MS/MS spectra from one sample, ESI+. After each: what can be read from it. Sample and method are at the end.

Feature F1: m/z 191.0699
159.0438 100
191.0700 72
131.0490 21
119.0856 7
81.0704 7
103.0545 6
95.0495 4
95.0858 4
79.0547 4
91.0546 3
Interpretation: Ion formula C11H11O3+; adduct and structure open. Estimated probability 1.00. It comes off at 188 s.
Peak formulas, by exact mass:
- m/z 191.0700 C11H11O3+ precursor
- m/z 159.0438 C10H7O2+ (loss of CH4O)
- m/z 131.0490 C9H7O+ (loss of C2H4O2)
- m/z 119.0856 C9H11+ (loss of C2O3)
- m/z 103.0545 C8H7+ (loss of C3H4O3)
- m/z 95.0495 C6H7O+ (loss of C5H4O2)

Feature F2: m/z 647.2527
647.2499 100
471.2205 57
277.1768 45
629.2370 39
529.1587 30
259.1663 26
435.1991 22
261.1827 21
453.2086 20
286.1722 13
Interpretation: Unknown. It comes off at 190 s.

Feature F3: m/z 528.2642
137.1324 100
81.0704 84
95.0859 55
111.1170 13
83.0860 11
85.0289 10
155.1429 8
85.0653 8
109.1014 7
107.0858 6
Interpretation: Ion C22H42NO13+, likely [M+NH4]+ of C22H38O13; structure open. Estimated probability 0.99. It comes off at 191 s.
Peak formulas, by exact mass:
- m/z 155.1429 C10H19O+
- m/z 137.1324 C10H17+
- m/z 111.1170 C8H15+
- m/z 109.1014 C8H13+
- m/z 107.0858 C8H11+
- m/z 95.0859 C7H11+
- m/z 85.0653 C5H9O+
- m/z 85.0289 C4H5O2+
- m/z 83.0860 C6H11+
- m/z 81.0704 C6H9+

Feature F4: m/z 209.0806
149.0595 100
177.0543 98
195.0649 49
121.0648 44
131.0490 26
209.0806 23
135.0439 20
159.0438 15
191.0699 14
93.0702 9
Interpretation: Ion formula C11H13O4+; adduct and structure open. Estimated probability 1.00. It comes off at 192 s.
Peak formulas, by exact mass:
- m/z 209.0806 C11H13O4+ precursor
- m/z 195.0649 C10H11O4+ (loss of CH2)
- m/z 191.0699 C11H11O3+ (loss of H2O)
- m/z 177.0543 C10H9O3+ (loss of CH4O)
- m/z 159.0438 C10H7O2+ (loss of CH6O2)
- m/z 149.0595 C9H9O2+ (loss of C2H4O2)
- m/z 135.0439 C8H7O2+ (loss of C3H6O2)
- m/z 131.0490 C9H7O+ (loss of C2H6O3)
- m/z 121.0648 C8H9O+ (loss of C3H4O3)
- m/z 93.0702 C7H9+

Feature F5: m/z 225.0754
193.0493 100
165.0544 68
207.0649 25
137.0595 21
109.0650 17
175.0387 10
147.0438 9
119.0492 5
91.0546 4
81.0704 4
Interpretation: Ion formula C11H13O5+; adduct and structure open. Estimated probability 1.00. It comes off at 193 s.
Peak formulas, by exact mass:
- m/z 207.0649 C11H11O4+ (loss of H2O)
- m/z 193.0493 C10H9O4+ (loss of CH4O)
- m/z 175.0387 C10H7O3+ (loss of CH6O2)
- m/z 165.0544 C9H9O3+ (loss of C2H4O2)
- m/z 147.0438 C9H7O2+ (loss of C2H6O3)
- m/z 137.0595 C8H9O2+ (loss of C3H4O3)
- m/z 119.0492 C8H7O+
- m/z 109.0650 C7H9O+
- m/z 91.0546 C7H7+
- m/z 81.0704 C6H9+

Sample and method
Species: Stachytarpheta cayennensis
MS platform: Q Exactive
Material: plant
Latitude and longitude as deposited: 21.59 N, 157.96 W
Method: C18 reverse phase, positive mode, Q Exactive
Extract: methanol-water (4:1)
Study: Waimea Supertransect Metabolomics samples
